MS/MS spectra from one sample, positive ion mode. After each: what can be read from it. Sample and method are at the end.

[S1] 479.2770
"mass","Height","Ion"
"123.0554","74","C6H7N2O+"
"126.0222","46",""
"160.0756","20","C10H10NO+"
"255.0973","45","C11H15N2O5+"
"286.2160","77","C19H28NO+ (loss of C6H11NO6)"
"287.2208","18",""
"330.2059","82","C20H28NO3+ (loss of C5H11NO4)"
"331.2098","23",""
"337.2521","20","C24H33O+ (loss of CH6N2O6)"
"347.2330","44","C20H31N2O3+ (loss of C5H8O4)"
"418.2589","100","C24H36NO5+ (loss of CH3NO2)"
"419.2628","34",""
"462.2507","44","C25H36NO7+ (loss of NH3)"
"463.2554","18",""
Interpretation: The ion is C25H39N2O7+. Eluted at 4.1 min.

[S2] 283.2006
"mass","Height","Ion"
"70.0654","29","C4H8N+"
"72.0810","16","C4H10N+"
"82.0652","75","C5H8N+"
"84.0809","100","C5H10N+ (loss of C10H17NO3)"
"86.0965","40","C5H12N+ (loss of C10H15NO3)"
"98.0599","10","C5H8NO+ (loss of C10H19NO2)"
"114.0551","9","C5H8NO2+ (loss of C10H19NO)"
"120.0809","16","C8H10N+ (loss of C7H17NO3)"
"129.1023","9","C6H13N2O+ (loss of C9H14O2)"
"130.0864","26","C6H12NO2+ (loss of C9H15NO)"
"154.1224","9","C9H16NO+ (loss of C6H11NO2)"
"219.1857","24","C14H23N2+ (loss of CH2O2 + H2O)"
"237.1960","51","C14H25N2O+ (loss of CH2O2)"
"238.1994","10",""
Interpretation: The ion is C15H27N2O3+. Likely class: Carboxylic acids and derivatives. Eluted at 2.2 min.

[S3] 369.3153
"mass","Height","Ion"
"81.0699","43","C6H9+"
"95.0854","45","C7H11+"
"107.0855","27","C8H11+"
"109.1013","31","C8H13+"
"113.0961","47","C7H13O+"
"121.1012","41","C9H13+"
"133.1013","28","C10H13+"
"135.1169","27","C10H15+"
"147.1168","32","C11H15+"
"149.0962","100","C10H13O+"
"201.1640","32","C15H21+ (loss of C11H20O)"
"215.1797","28","C16H23+ (loss of C10H18O)"
"351.3047","69","C26H39+ (loss of H2O)"
"369.3156","38","C26H41O+ precursor"
Interpretation: The ion is C26H41O+. Eluted at 5.1 min.

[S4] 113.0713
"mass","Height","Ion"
"68.0497","8","C4H6N+ (loss of CH3NO)"
"69.0338","4",""
"70.0290","21","C3H4NO+ (loss of C2H5N)"
"70.0654","100","C4H8N+ (loss of HNCO)"
"71.0687","5",""
"72.9373","18",""
"84.0808","3",""
"86.0601","5","C4H8NO+ (loss of HCN)"
"90.9477","9",""
"95.0239","5",""
"96.0079","13",""
"96.0443","5","C5H6NO+ (loss of NH3)"
"108.9581","3",""
"113.0710","12","C5H9N2O+ precursor"
Interpretation: The ion is C5H9N2O+. Possibly formed in the source. Eluted at 0.3 min.

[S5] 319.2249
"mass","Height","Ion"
"67.0545","6","C5H7+"
"71.0858","7","C5H11+"
"79.0543","6","C6H7+"
"81.0699","9","C6H9+"
"93.0698","8","C7H9+"
"95.0854","9","C7H11+"
"105.0699","6","C8H9+"
"107.0855","6","C8H11+"
"119.0856","6","C9H11+"
"121.1013","6","C9H13+ (loss of C11H18O3)"
"123.0804","7","C8H11O+ (loss of C12H20O2)"
"205.1588","15","C14H21O+ (loss of C6H10O2)"
"303.2307","7",""
"319.2238","100","C20H31O3+ precursor"
Interpretation: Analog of FA 18:4; mass difference +42.0106, +C2H2O. 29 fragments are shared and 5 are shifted. That gives C20H30O3 ([M+H]+). The scaffold is a hypothesis. Eluted at 5.4 min.

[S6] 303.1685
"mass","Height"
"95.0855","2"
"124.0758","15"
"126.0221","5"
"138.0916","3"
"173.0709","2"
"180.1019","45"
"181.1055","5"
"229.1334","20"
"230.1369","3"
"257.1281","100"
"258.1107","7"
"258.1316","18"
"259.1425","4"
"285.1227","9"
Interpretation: No annotation. Eluted at 3.0 min.

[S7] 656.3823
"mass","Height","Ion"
"95.0857","5","C7H11+"
"126.0222","100","C2H8NO3S+"
"159.1169","10","C12H15+"
"161.1327","7","C12H17+"
"208.0639","5","C7H14NO4S+"
"266.1050","7","C10H20NO5S+"
"319.2418","6","C24H31+"
"337.2521","15","C24H33O+"
"338.2548","4",""
"355.2627","10","C24H35O2+"
"462.2679","15",""
"463.2725","5",""
"480.2780","18","C26H42NO5S+ (loss of C8H16O4)"
"481.2826","5",""
Interpretation: C34H58NO9S+; most likely C34H57NO9S as [M+H]+. No structure assigned. Likely class: Steroids and steroid derivatives. Eluted at 4.3 min.

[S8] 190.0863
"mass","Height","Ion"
"73.0650","4",""
"91.0543","8","C7H7+ (loss of C4H5NO2)"
"95.0491","7","C6H7O+ (loss of C5H5NO)"
"117.0700","5","C9H9+ (loss of C2H3NO2)"
"121.0649","60","C8H9O+ (loss of C3H3NO)"
"122.0680","5",""
"134.0965","15","C9H12N+ (loss of C2O2)"
"147.0680","16","C9H9NO+•"
"162.0549","26","C9H8NO2+ (loss of C2H4)"
"162.0912","64","C10H12NO+ (loss of CO)"
"163.0968","10",""
"167.9792","5",""
"175.0627","5",""
"190.0863","100","C11H12NO2+ precursor"
Interpretation: Tentative composition C11H12NO2+. Eluted at 2.7 min.

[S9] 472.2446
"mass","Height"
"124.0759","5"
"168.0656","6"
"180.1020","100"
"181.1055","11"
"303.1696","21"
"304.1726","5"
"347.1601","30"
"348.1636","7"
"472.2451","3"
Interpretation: Not annotated. Eluted at 3.3 min.

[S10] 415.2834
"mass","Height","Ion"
"81.0700","48",""
"95.0856","50",""
"107.0857","49","C8H11+"
"119.0858","52","C9H11+"
"121.1014","44","C9H13+"
"133.1014","57","C10H13+"
"145.1013","43","C11H13+"
"159.1169","48","C12H15+"
"211.1485","52","C16H19+"
"247.1692","52","C16H23O2+ (loss of C10H16O2)"
"261.1849","62","C17H25O2+ (loss of C9H14O2)"
"361.2527","54","C26H33O+ (loss of 3 H2O)"
"379.2631","84","C26H35O2+ (loss of 2 H2O)"
"397.2723","100","C26H37O3+ (loss of H2O)"
Interpretation: Level 3: related to the [M+H-H2O]+ ion of 3-Dehydrocholic acid, CC(CCC(=O)O)C1CCC2C3C(O)CC4CC(=O)CCC4(C)C3CC(O)C12C, with +C2H2 (+26.0157 Da). 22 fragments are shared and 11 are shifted. Ion formula C26H39O4+. The formula is firmer than the structure. Eluted at 4.3 min.

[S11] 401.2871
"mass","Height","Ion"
"70.0654","66","C4H8N+"
"72.0811","51","C4H10N+"
"84.0446","11","C4H6NO+"
"84.0810","10","C5H10N+"
"86.0966","100","C5H12N+"
"116.0709","17","C5H10NO2+"
"129.1024","20","C6H13N2O+"
"143.1182","12","C7H15N2O+"
"158.0923","11","C6H12N3O2+"
"175.1192","54","C6H15N4O2+"
"199.1810","15","C11H23N2O+"
"217.1183","14",""
"229.1547","15","C11H21N2O3+ (loss of C7H16N4O)"
"401.2873","74","C18H37N6O4+ precursor"
Interpretation: [M+H]+ of C18H36N6O4: leucylisoleucylarginine, CCC(C)C(NC(=O)C(N)CC(C)C)C(=O)NC(CCCN=C(N)N)C(=O)O, or an isomer much like it. Likely class: Polypeptides. Eluted at 1.5 min.
Chance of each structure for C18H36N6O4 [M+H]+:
  13% leucylleucylarginine, CC(C)CC(N)C(=O)NC(CC(C)C)C(=O)NC(CCCN=C(N)N)C(=O)O
  5% leucylisoleucylarginine, CCC(C)C(NC(=O)C(N)CC(C)C)C(=O)NC(CCCN=C(N)N)C(=O)O
  82% other

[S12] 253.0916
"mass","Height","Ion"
"70.0654","5","C4H8N+ (loss of C6H5N3O4)"
"84.0808","7","C5H10N+ (loss of C5H3N3O4)"
"110.0713","9","C5H8N3+ (loss of C5H5NO4)"
"120.0809","67","C8H10N+ (loss of C2H3N3O4)"
"121.0843","7",""
"136.0759","11","C8H10NO+ (loss of C2H3N3O3)"
"137.0460","100","C5H5N4O+ (loss of C5H8O3)"
"138.0501","6",""
"161.0708","7","C9H9N2O+ (loss of CH4N2O3)"
"165.0546","7",""
"182.0814","11","C9H12NO3+ (loss of CHN3O)"
"195.1130","17",""
"207.0765","7",""
"208.0969","5",""
Interpretation: C10H13N4O4+; most likely C10H12N4O4 as [M+H]+. No structure assigned. Eluted at 0.5 min.
Chance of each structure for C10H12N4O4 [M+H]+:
  30% Deoxyinosine, O=c1[nH]cnc2c1ncn2C1CC(O)C(CO)O1
  70% other

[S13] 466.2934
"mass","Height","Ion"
"81.0701","45","C6H9+"
"95.0856","48","C7H11+"
"104.1070","38","C5H14NO+"
"107.0857","36","C8H11+"
"109.1013","33","C8H13+"
"121.1014","38","C9H13+"
"126.0222","97",""
"162.0221","30",""
"184.0737","41","C5H15NO4P+"
"395.2950","43","C20H44O5P+ (loss of C2HNO2)"
"413.3058","100",""
"414.3089","41",""
"431.3166","54",""
"466.2998","43",""
Interpretation: Lipid: LPC 14:1 (C22H44NO7P, [M+H]+). Eluted at 4.7 min.

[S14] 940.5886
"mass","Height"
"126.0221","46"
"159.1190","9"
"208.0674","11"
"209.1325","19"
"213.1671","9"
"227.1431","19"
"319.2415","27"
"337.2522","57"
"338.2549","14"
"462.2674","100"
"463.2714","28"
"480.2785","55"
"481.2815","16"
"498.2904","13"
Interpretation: Unknown. Eluted at 3.6 min.

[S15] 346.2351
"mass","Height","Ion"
"70.0654","20","C4H8N+"
"72.0810","22","C4H10N+"
"84.0445","6","C4H6NO+"
"84.0809","7","C5H10N+"
"86.0965","100","C5H12N+"
"87.0998","6",""
"120.0809","10","C8H10N+"
"129.1025","6","C6H13N2O+"
"136.0760","5","C8H10NO+"
"186.1236","9","C8H16N3O2+ (loss of C8H16O3)"
"199.1807","33","C11H23N2O+ (loss of C5H9NO4)"
"203.0820","7",""
"215.1392","15","C10H19N2O3+ (loss of C6H13NO2)"
"227.1752","12","C12H23N2O2+ (loss of C4H9NO3)"
Interpretation: C16H32N3O5+; most likely C16H31N3O5 as [M+H]+. No structure assigned. Eluted at 1.8 min.

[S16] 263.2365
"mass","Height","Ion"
"67.0545","44","C5H7+ (loss of C13H24O)"
"81.0700","85","C6H9+ (loss of C12H22O)"
"93.0708","50","C7H9+ (loss of C11H22O)"
"95.0855","98","C7H11+ (loss of C11H20O)"
"107.0855","69","C8H11+ (loss of C10H20O)"
"109.1013","71","C8H13+ (loss of C10H18O)"
"121.1014","74","C9H13+ (loss of C9H18O)"
"133.1013","32","C10H13+ (loss of C8H18O)"
"135.1167","67","C10H15+ (loss of C8H16O)"
"149.1326","100","C11H17+ (loss of C7H14O)"
"227.1793","30",""
"245.1894","31",""
"245.2260","38","C18H29+ (loss of H2O)"
"263.2399","55","C18H31O+ precursor"
Interpretation: C18H30O, [M+H]+: 2,4,6-Tri-tert-butylphenol or an isomer (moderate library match). c1(O)c(C(C)(C)C)cc(C(C)(C)C)cc1C(C)(C)C. (Benzenoids / Benzene and substituted derivatives). Eluted at 5.4 min.

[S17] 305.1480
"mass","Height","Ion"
"70.0653","15","C4H8N+"
"81.0700","16","C6H9+"
"86.0965","21","C5H12N+"
"124.0758","12","C7H10NO+ (loss of C9H11NO3)"
"136.0758","30","C8H10NO+ (loss of C8H11NO3)"
"159.1165","12","C12H15+ (loss of C4H6N2O4)"
"164.0704","100","C9H10NO2+ (loss of C7H11NO2)"
"165.0741","14",""
"182.0813","36","C9H12NO3+ (loss of C7H9NO)"
"245.1282","32","C14H17N2O2+ (loss of C2H4O2)"
"253.1946","19",""
"271.2050","21",""
"287.1380","43","C16H19N2O3+ (loss of H2O)"
"305.1485","14","C16H21N2O4+ precursor"
Interpretation: The ion is C16H21N2O4+. Eluted at 2.4 min.

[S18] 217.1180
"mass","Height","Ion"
"56.0499","5","C3H6N+ (loss of C6H11NO4)"
"70.0654","18","C4H8N+ pyrrolinium (proline/pyrrolidine immonium)"
"72.0810","18","C4H10N+ (loss of C5H7NO4)"
"74.0602","56","C3H8NO+ (loss of C6H9NO3)"
"84.0444","3","C4H6NO+ (loss of C5H11NO3)"
"84.0808","4","C5H10N+ (loss of C4H7NO4)"
"86.0964","24","C5H12N+ (loss of C4H5NO4)"
"116.0706","100","C5H10NO2+ (loss of C4H7NO2)"
"117.0740","7",""
"118.0862","5",""
"129.1023","3","C6H13N2O+ (loss of C3H4O3)"
"173.1285","4",""
"199.1078","5","C9H15N2O3+ (loss of H2O)"
"217.1179","17","C9H17N2O4+ precursor"
Interpretation: [M+H]+ of H-thr-pro-oh (C9H16N2O4); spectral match. CC(O)C(N)C(=O)N1CCCC1C(=O)O. Eluted at 0.4 min.

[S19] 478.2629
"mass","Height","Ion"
"97.0648","13",""
"126.0221","100","C2H8NO3S+"
"157.1011","13","C12H13+"
"159.1167","14","C12H15+"
"161.0960","12",""
"175.1118","13","C12H15O+"
"177.1275","15",""
"199.1483","15","C15H19+"
"208.0639","17","C7H14NO4S+"
"217.1586","23",""
"335.2363","40","C24H31O+ (loss of C2H9NO4S)"
"353.2473","50","C24H33O2+ (loss of C2H7NO3S)"
"354.2507","15",""
"478.2624","31","C26H40NO5S+ precursor"
Interpretation: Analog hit: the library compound | CC(CCC(=O)NCCS(=O)(=O)O)C1CCC2C3C=CC4CC(=O)CCC4(C)C3CC(O)C12C | [M+H]+ | delta -18.0106 | -H2O. (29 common, 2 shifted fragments) Ion formula C26H40NO5S+. The formula is firmer than the structure. Eluted at 4.2 min.

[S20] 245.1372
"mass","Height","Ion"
"86.0965","23",""
"109.1024","22",""
"111.0441","84","C6H7O2+ (loss of C6H14O3)"
"111.0805","20","C7H11O+ (loss of C5H10O4)"
"124.0886","20",""
"135.1187","23",""
"145.1013","26","C11H13+ (loss of CH8O5)"
"153.1275","29","C10H17O+ (loss of C2H4O4)"
"163.1116","81","C11H15O+ (loss of CH6O4)"
"173.0960","21","C12H13O+ (loss of H8O4)"
"181.1223","96","C11H17O2+ (loss of CH2O2 + H2O)"
"191.1068","100","C12H15O2+ (loss of 3 H2O)"
"209.1208","20",""
"227.1273","59","C12H19O4+ (loss of H2O)"
Interpretation: Formula only (level 4): C12H20O5, [M+H]+. Eluted at 3.1 min.

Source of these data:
Source: Mus musculus
Instrument: Q-Exactive
Preparation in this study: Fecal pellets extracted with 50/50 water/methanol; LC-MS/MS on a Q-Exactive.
This injection: genotype: LDLR knockout; extract: 50/50 water/methanol; dose: 6 weeks; setting: In chamber; cage: 5; latitude and longitude as deposited: 32.84 N, 117.26 W; time: collection 11; treatment: intermittent hypoxia (IHH); medium: high-fat diet; material: feces
Title: Mouse Fecal Metabolites
Repository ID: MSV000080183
